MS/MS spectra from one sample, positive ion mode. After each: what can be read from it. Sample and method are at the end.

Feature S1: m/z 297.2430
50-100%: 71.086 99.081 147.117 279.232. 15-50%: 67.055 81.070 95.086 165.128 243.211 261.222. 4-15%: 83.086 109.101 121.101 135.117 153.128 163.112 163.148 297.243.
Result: The ion is C18H33O3+. Confidence 1.00. Eluted at 678 s.
Peaks: m/z 67.055 C5H7+ | m/z 71.086 C5H11+ | m/z 81.070 C6H9+ | m/z 83.086 C6H11+ | m/z 95.086 C7H11+ | m/z 99.081 C6H11O+ (C12H22O2 lost) | m/z 109.101 C8H13+ (C10H20O3 lost) | m/z 121.101 C9H13+ (C9H20O3 lost) | m/z 135.117 C10H15+ (C8H18O3 lost) | m/z 147.117 C11H15+ (C7H18O3 lost) | m/z 153.128 C10H17O+ (C8H16O2 lost) | m/z 163.112 C11H15O+ (C7H18O2 lost) | m/z 163.148 C12H19+ (C6H14O3 lost) | m/z 165.128 C11H17O+ (C7H16O2 lost) | m/z 243.211 C18H27+ (3 H2O lost) | m/z 261.222 C18H29O+ (2 H2O lost) | m/z 279.232 C18H31O2+ (H2O lost) | m/z 297.243 C18H33O3+ (precursor)

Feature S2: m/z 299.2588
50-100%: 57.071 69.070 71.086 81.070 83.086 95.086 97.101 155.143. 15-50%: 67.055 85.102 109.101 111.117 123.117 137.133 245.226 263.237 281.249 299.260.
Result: The ion is C18H35O3+. Confidence 1.00. Eluted at 694 s.
Peaks: m/z 57.071 C4H9+ | m/z 67.055 C5H7+ | m/z 69.070 C5H9+ | m/z 71.086 C5H11+ | m/z 81.070 C6H9+ | m/z 83.086 C6H11+ | m/z 85.102 C6H13+ | m/z 95.086 C7H11+ | m/z 97.101 C7H13+ | m/z 109.101 C8H13+ (C10H22O3 lost) | m/z 111.117 C8H15+ (C10H20O3 lost) | m/z 123.117 C9H15+ (C9H20O3 lost) | m/z 137.133 C10H17+ (C8H18O3 lost) | m/z 155.143 C10H19O+ (C8H16O2 lost) | m/z 245.226 C18H29+ (3 H2O lost) | m/z 263.237 C18H31O+ (2 H2O lost) | m/z 281.249 C18H33O2+ (H2O lost) | m/z 299.260 C18H35O3+ (precursor)

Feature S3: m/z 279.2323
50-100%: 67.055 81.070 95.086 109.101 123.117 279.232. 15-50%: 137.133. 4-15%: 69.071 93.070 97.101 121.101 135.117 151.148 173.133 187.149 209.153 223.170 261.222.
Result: The ion is C18H31O2+. Confidence 1.00. Eluted at 701 s.
Peaks: m/z 67.055 C5H7+ | m/z 69.071 C5H9+ | m/z 81.070 C6H9+ (C12H22O2 lost) | m/z 93.070 C7H9+ (C11H22O2 lost) | m/z 95.086 C7H11+ (C11H20O2 lost) | m/z 97.101 C7H13+ (C11H18O2 lost) | m/z 109.101 C8H13+ (C10H18O2 lost) | m/z 121.101 C9H13+ (C9H18O2 lost) | m/z 123.117 C9H15+ (C9H16O2 lost) | m/z 135.117 C10H15+ (C8H16O2 lost) | m/z 137.133 C10H17+ (C8H14O2 lost) | m/z 151.148 C11H19+ (C7H12O2 lost) | m/z 209.153 C13H21O2+ (C5H10 lost) | m/z 223.170 C14H23O2+ (C4H8 lost) | m/z 261.222 C18H29O+ (H2O lost) | m/z 279.232 C18H31O2+ (precursor)

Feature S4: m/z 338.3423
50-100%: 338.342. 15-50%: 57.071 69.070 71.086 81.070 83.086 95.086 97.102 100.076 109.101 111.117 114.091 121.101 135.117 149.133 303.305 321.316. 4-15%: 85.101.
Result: FA 22:1 amide, C22H43NO, [M+H]+ (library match). Eluted at 766 s.
Peaks: m/z 57.071 C4H9+ | m/z 69.070 C5H9+ | m/z 71.086 C5H11+ | m/z 81.070 C6H9+ | m/z 83.086 C6H11+ | m/z 85.101 C6H13+ | m/z 95.086 C7H11+ | m/z 97.102 C7H13+ | m/z 100.076 C5H10NO+ | m/z 109.101 C8H13+ | m/z 111.117 C8H15+ | m/z 114.091 C6H12NO+ | m/z 121.101 C9H13+ | m/z 135.117 C10H15+ | m/z 149.133 C11H17+ (C11H27NO lost) | m/z 303.305 C22H39+ (H2O + NH3 lost) | m/z 321.316 C22H41O+ (NH3 lost) | m/z 338.342 C22H44NO+ (precursor)

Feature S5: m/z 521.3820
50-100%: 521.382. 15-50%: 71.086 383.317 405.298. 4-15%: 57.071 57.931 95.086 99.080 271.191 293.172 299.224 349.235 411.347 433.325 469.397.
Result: C29H54NaO6+; most likely C29H54O6 as [M+Na]+. No structure assigned. Confidence 0.98. Eluted at 829 s.
Peaks: m/z 57.071 C4H9+ | m/z 71.086 C5H11+ | m/z 95.086 C7H11+ | m/z 99.080 C6H11O+ | m/z 271.191 C15H27O4+ | m/z 293.172 C15H26NaO4+ | m/z 349.235 C19H34NaO4+ (C10H20O2 lost) | m/z 383.317 C23H43O4+ (C6H11NaO2 lost) | m/z 405.298 C23H42NaO4+ (C6H12O2 lost) | m/z 411.347 C25H47O4+ (C4H7NaO2 lost) | m/z 521.382 C29H54NaO6+ (precursor)

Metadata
Acquired on: Q Exactive
Study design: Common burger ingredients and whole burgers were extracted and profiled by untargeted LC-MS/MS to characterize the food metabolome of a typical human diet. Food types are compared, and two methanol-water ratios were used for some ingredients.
Extract: methanol-water 1:1
Method: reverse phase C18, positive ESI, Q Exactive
Material: Burger
Dataset: Burger ingredients common human diet
Repository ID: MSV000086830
